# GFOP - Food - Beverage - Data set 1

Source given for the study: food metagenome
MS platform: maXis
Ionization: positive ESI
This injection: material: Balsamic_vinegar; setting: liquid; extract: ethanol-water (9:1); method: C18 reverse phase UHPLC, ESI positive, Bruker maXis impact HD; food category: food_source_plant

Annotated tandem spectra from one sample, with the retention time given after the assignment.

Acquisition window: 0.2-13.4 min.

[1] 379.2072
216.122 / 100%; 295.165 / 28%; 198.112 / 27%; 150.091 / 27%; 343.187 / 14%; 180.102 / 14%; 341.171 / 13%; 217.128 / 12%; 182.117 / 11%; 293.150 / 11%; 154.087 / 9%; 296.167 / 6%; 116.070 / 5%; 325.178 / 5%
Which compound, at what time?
Ion C16H31N2O8+, likely [M+H]+ of C16H30N2O8; structure open. Class: Carboxylic acids and derivatives. (p = 0.97). Observed at 0.5 min.
Chance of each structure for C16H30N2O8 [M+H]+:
- CC(C)C(NC(=O)C(NCC(=O)C(O)C(O)C(O)CO)C(C)C)C(=O)O (in silico) 0.10
- CC(C)C(NC(=O)C(NCC1(O)OCC(O)C(O)C1O)C(C)C)C(=O)O (in silico) 0.04
- none of these 0.86

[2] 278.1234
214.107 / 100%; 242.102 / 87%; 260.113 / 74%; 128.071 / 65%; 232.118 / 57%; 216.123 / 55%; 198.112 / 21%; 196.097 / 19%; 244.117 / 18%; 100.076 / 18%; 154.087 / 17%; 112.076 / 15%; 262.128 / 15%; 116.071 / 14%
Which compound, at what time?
Ion C11H20NO7+, likely [M+H]+ of C11H19NO7; structure open. (p = 0.98). Observed at 0.3 min.
Chance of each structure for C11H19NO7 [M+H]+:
- O=C(CN1CCCC1C(=O)O)C(O)C(O)C(O)CO 0.25
- O=C(O)C1CCCN1CC1(O)OCC(O)C(O)C1O 0.12
- N-(1-Deoxy-1-fructosyl)proline, O=C(O)C1CCCN1CC1(O)OC(CO)C(O)C1O 0.07
- O=C(O)C1CCCN1C1C(O)OC(CO)C(O)C1O 0.05
- none of these 0.51

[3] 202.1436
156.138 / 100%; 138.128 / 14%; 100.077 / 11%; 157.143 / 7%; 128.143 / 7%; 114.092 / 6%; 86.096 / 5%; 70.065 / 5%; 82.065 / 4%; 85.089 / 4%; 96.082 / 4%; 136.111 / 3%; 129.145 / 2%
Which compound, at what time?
Assigned ions: 156.138 C9H18NO+, 138.128 C9H16N+, 128.143 C8H18N+, 114.092 C6H12NO+, 100.077 C5H10NO+, 86.096 C5H12N+. Ion C10H20NO3+, likely [M+H]+ of C10H19NO3; structure open. (p = 0.97). Observed at 0.5 min.
Chance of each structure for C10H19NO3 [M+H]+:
- CC(=O)C(C)NC(CC(C)C)C(=O)O (in silico) 0.08
- CCC(C)C(NC(C)C(C)=O)C(=O)O (in silico) 0.07
- none of these 0.85

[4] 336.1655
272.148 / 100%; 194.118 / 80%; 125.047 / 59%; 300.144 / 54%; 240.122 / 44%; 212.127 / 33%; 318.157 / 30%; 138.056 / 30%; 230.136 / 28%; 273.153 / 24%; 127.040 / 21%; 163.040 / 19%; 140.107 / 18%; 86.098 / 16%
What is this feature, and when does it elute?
Main product ions: 300.144 C14H22NO6+, 272.148 C13H22NO5+, 194.118 C11H16NO2+. Ion C14H26NO8+, likely [M+H]+ of C14H25NO8; structure open. Class: Carboxylic acids and derivatives. (p = 0.96). Observed at 0.9 min.

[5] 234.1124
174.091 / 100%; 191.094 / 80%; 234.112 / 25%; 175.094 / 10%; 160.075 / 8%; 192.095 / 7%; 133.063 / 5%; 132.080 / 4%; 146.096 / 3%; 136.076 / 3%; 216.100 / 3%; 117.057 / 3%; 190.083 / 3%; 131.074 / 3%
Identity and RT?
The ion is C13H16NO3+. (p = 0.98). Observed at 0.8 min.

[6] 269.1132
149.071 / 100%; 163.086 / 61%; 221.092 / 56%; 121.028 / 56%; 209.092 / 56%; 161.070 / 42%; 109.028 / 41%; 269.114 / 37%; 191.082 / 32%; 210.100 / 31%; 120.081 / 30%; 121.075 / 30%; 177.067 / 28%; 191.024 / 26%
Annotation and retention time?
Assigned ions: 163.086 C9H11N2O+, 149.071 C8H9N2O+. Ion C12H17N2O5+, likely [M+H]+ of C12H16N2O5; structure open. (p = 0.74). Observed at 0.5 min.
Chance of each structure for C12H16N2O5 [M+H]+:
- OCC1Cc2nc3c(nc2CO1)COC(CO)C3O (in silico) 0.06
- OCC1Cc2nc3c(nc2CO1)C(O)C(CO)OC3 (in silico) 0.04
- OCC1OCCc2nc3c(nc21)COC(CO)C3O (in silico) 0.03
- none of these 0.87

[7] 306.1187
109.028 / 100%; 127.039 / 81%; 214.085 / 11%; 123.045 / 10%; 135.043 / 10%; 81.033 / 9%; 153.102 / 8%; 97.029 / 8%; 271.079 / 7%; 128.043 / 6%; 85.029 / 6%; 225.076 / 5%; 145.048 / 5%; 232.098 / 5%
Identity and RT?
Peaks explained: 127.039 C6H7O3+, 123.045 C7H7O2+, 109.028 C6H5O2+. Ion C12H20NO8+, likely [M+NH4]+ of C12H16O8; structure open. (p = 0.93). Observed at 0.6 min.
Chance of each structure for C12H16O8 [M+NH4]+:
- O=Cc1ccc(COC2OC(CO)C(O)C(O)C2O)o1 0.23
- OCc1ccc(C2OCC3OC(O)C(O)C(O)C3O2)o1 (in silico) 0.08
- none of these 0.69

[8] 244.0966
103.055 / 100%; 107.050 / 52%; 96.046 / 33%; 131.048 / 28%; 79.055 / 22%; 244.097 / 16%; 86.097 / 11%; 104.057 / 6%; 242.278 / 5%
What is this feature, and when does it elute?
The ion is C14H14NO3+. (p = 0.94). Observed at 2.7 min.

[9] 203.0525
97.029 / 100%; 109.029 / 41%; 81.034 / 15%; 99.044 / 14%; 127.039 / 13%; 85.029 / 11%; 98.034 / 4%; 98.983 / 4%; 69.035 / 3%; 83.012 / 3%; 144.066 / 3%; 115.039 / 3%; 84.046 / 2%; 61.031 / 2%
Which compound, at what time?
Ion C6H12NaO6+, likely [M+Na]+ of C6H12O6; structure open. (p = 0.92). Observed at 0.3 min.
Chance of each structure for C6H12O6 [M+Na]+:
- myo-Inositol, OC1C(O)C(O)C(O)C(O)C1O 0.23
- 4-(hydroxymethyl)oxane-2,3,4,5-tetrol, OCC1(O)C(O)COC(O)C1O 0.03
- none of these 0.74

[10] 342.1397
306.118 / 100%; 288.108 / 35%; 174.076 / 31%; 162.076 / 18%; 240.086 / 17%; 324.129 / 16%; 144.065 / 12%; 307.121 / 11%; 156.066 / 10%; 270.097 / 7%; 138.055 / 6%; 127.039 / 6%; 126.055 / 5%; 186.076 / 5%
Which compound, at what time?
Ion C12H24NO10+, likely [M+H]+ of C12H23NO10; structure open. (p = 0.96). Observed at 0.2 min.

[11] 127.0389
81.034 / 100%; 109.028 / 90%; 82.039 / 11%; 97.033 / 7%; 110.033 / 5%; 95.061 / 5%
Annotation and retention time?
The ion is C6H7O3+. (p = 1.00). Observed at 0.6 min.

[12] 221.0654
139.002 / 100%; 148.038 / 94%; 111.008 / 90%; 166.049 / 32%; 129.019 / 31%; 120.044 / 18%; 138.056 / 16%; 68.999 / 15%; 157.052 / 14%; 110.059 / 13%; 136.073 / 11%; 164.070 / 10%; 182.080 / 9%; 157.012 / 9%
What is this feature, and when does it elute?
Ion C8H13O7+, likely [M+H]+ of C8H12O7; structure open. Class: Carboxylic acids and derivatives. (p = 0.97). Observed at 0.9 min.
Chance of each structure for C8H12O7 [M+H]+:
- 2-(2-ethoxy-2-oxoethyl)-2-hydroxybutanedioic acid, CCOC(=O)CC(O)(CC(=O)O)C(=O)O 0.18
- 3-ethoxycarbonyl-3-hydroxypentanedioic acid, CCOC(=O)C(O)(CC(=O)O)CC(=O)O 0.04
- none of these 0.78

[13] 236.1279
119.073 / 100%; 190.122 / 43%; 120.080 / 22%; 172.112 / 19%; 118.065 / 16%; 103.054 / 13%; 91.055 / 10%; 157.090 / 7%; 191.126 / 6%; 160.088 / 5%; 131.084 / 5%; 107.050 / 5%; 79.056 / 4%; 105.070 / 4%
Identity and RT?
Ion C13H18NO3+, likely [M+H]+ of C13H17NO3; structure open. (p = 0.93). Observed at 1.0 min.
Chance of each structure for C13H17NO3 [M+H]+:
- CC(=O)C(C)NC(Cc1ccccc1)C(=O)O (in silico) 0.19
- none of these 0.81

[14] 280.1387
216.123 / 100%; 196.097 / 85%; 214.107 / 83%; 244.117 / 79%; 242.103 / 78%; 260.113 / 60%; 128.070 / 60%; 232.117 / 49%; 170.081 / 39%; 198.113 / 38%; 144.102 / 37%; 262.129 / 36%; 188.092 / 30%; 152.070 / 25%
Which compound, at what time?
Fragment formulas: 216.123 C10H18NO4+, 214.107 C10H16NO4+, 196.097 C10H14NO3+. Ion C11H22NO7+, likely [M+H]+ of C11H21NO7; structure open. (p = 0.96). Observed at 0.4 min.
Chance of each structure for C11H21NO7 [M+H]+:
- N-(1-Deoxy-1-fructosyl)valine, CC(C)C(NCC1(O)OC(CO)C(O)C1O)C(=O)O 0.08
- CC(C)C(NCC(=O)C(O)C(O)C(O)CO)C(=O)O 0.06
- N-(1-deoxy-fructopyranos-1-yl)-valine betaine, CC(C)C(NCC1(O)OCC(O)C(O)C1O)C(=O)O 0.06
- none of these 0.80

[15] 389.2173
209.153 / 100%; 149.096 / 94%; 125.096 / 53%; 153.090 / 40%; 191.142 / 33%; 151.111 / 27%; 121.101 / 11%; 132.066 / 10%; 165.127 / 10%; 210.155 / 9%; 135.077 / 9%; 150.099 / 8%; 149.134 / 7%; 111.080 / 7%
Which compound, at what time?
Ion C19H33O8+, likely [M+H]+ of C19H32O8; structure open. Class: Fatty Acyls. (p = 0.99). Observed at 3.2 min.

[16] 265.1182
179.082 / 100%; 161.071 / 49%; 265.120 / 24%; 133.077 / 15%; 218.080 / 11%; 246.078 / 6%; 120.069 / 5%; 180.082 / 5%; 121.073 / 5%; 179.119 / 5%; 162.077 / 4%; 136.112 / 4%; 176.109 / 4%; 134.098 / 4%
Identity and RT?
Main product ions: 218.080 C12H12NO3+, 179.119 C10H15N2O+, 179.082 C9H11N2O2+, 161.071 C9H9N2O+, 133.077 C8H9N2+. Ion C13H17N2O4+, likely [M+H]+ of C13H16N2O4; structure open. (p = 0.72). Observed at 0.9 min.

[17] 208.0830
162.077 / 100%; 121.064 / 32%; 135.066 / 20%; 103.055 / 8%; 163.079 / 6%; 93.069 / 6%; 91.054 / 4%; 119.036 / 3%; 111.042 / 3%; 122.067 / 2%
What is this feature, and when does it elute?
Fragment formulas: 162.077 C7H8N5+, 135.066 C6H7N4+. Ion C8H10N5O2+, likely [M+H]+ of C8H9N5O2; structure open. (p = 0.98). Observed at 0.5 min.
Chance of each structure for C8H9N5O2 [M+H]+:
- 2-(9H-purin-6-ylamino)propanoic acid, CC(Nc1ncnc2[nH]cnc12)C(=O)O 0.11
- none of these 0.89

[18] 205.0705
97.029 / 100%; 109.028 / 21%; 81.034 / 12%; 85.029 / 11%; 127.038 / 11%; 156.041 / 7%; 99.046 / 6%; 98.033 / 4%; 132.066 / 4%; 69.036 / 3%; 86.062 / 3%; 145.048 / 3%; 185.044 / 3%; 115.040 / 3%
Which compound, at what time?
Fragment formulas: 109.028 C6H5O2+, 97.029 C5H5O2+, 85.029 C4H5O2+, 81.034 C5H5O+. The ion is C8H13O6+. (p = 1.00). Observed at 0.4 min.
Chance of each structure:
- CC(=O)OC(CO)C(O)C(O)C(O)C=O as [M+H-H2O]+ 0.15
- CC(=O)OC1C(O)C2COC(O2)C1O as [M+H]+ 0.10
- CC(=O)OC1C2OCC(O2)C(O)C1O as [M+H]+ 0.08
- (2,4,5,6-tetrahydroxy-1-oxohexan-3-yl) acetate, CC(=O)OC(C(O)C=O)C(O)C(O)CO as [M+H-H2O]+ 0.07
- CC(=O)OCC1OC(O)(CO)C(O)C1O as [M+H-H2O]+ 0.06
- none of these 0.54

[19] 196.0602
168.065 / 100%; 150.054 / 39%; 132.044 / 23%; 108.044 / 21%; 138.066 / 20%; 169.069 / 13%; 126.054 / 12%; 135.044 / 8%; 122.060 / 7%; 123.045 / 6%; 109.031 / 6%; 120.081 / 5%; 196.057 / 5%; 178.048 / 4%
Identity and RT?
Ion C9H10NO4+, likely [M+H]+ of C9H9NO4; structure open. (p = 0.92). Observed at 3.1 min.

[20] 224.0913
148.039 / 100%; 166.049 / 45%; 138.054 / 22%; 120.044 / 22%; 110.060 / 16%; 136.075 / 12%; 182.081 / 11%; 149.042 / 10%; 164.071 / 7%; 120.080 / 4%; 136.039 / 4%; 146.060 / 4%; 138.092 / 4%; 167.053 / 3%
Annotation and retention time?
Ion C11H14NO4+, likely [M+H]+ of C11H13NO4; structure open. (p = 0.92). Observed at 0.9 min.

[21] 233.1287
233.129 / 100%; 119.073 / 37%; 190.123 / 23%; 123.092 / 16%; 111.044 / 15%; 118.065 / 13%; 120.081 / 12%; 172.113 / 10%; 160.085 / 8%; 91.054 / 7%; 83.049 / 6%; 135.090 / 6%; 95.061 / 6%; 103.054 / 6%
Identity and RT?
The ion is C13H17N2O2+. (p = 0.92). Observed at 1.1 min.

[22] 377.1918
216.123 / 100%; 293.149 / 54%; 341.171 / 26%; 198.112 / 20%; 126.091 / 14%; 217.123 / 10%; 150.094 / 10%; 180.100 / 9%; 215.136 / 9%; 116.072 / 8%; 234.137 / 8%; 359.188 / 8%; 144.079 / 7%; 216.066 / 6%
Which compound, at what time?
Ion C16H29N2O8+, likely [M+H]+ of C16H28N2O8; structure open. (p = 0.97). Observed at 0.8 min.
Chance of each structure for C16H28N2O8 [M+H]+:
- CC(C)C(NCC(=O)C(O)C(O)C(O)CO)C(=O)N1CCCC1C(=O)O (in silico) 0.14
- none of these 0.86

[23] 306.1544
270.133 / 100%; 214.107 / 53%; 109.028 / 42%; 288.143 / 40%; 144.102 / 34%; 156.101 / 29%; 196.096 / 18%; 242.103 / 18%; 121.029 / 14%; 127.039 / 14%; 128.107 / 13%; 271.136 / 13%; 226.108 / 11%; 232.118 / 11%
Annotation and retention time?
Ion C13H24NO7+, likely [M+H]+ of C13H23NO7; structure open. Class: Carboxylic acids and derivatives. (p = 0.96). Observed at 0.5 min.
Chance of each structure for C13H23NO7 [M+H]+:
- CCOC(=O)C1CCCN1CC(=O)C(O)C(O)C(O)CO (in silico) 0.15
- CCOC(=O)C1CCCN1CC1(O)OC(CO)C(O)C1O (in silico) 0.03
- CCOC(=O)C1CCCN1CC1(O)OCC(O)C(O)C1O (in silico) 0.03
- none of these 0.79

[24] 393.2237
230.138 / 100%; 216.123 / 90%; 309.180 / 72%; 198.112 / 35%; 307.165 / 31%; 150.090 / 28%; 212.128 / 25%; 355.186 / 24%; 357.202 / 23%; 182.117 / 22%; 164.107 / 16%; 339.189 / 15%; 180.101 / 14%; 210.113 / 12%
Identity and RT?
Fragment formulas: 309.180 C16H25N2O4+, 307.165 C16H23N2O4+, 230.138 C11H20NO4+, 216.123 C10H18NO4+, 198.112 C10H16NO3+, 150.090 C9H12NO+. Ion C17H33N2O8+, likely [M+H]+ of C17H32N2O8; structure open. (p = 0.96). Observed at 1.2 min.

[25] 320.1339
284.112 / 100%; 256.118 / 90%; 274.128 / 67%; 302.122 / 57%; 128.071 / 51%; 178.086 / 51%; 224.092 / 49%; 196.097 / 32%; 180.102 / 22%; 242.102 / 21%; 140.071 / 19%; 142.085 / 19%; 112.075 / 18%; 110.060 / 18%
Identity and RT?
Fragment formulas: 302.122 C13H20NO7+, 284.112 C13H18NO6+, 274.128 C12H20NO6+, 256.118 C12H18NO5+. The ion is C13H22NO8+. Class: Carboxylic acids and derivatives. (p = 1.00). Observed at 0.4 min.

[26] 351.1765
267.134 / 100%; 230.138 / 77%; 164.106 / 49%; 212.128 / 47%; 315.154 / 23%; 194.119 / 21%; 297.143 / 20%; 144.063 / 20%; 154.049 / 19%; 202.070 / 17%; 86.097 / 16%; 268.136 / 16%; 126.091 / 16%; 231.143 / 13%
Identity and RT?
Ion C14H27N2O8+, likely [M+H]+ of C14H26N2O8; structure open. Class: Carboxylic acids and derivatives. (p = 0.95). Observed at 0.5 min.
Chance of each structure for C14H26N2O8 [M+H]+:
- CC(C)CC(NCC(=O)C(O)C(O)C(O)CO)C(=O)NCC(=O)O (in silico) 0.10
- CCC(C)C(NCC(=O)C(O)C(O)C(O)CO)C(=O)NCC(=O)O (in silico) 0.04
- none of these 0.86

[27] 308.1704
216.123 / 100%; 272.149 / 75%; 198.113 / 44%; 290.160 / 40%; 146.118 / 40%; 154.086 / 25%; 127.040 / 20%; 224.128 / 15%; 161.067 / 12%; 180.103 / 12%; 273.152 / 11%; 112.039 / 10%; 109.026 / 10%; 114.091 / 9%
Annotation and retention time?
Ion C13H26NO7+, likely [M+H]+ of C13H25NO7; structure open. (p = 0.96). Observed at 0.9 min.

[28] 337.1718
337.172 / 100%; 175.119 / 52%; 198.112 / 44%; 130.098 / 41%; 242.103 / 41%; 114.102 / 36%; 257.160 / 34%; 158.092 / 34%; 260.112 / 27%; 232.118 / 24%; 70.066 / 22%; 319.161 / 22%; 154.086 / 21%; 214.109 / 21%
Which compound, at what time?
Ion C12H25N4O7+, likely [M+H]+ of C12H24N4O7; structure open. (p = 0.93). Observed at 0.3 min.
Chance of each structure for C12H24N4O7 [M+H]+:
- N2-Fructopyranosylarginine, N=C(N)NCCCC(NCC1(O)OCC(O)C(O)C1O)C(=O)O 0.17
- NC(N)=NCCCC(NC(C=O)C(O)C(O)C(O)CO)C(=O)O (in silico) 0.08
- NC(N)=NCCCC(NC1C(O)OC(CO)C(O)C1O)C(=O)O 0.07
- NC(N)=NCCCC(NCC(=O)C(O)C(O)C(O)CO)C(=O)O 0.06
- none of these 0.62
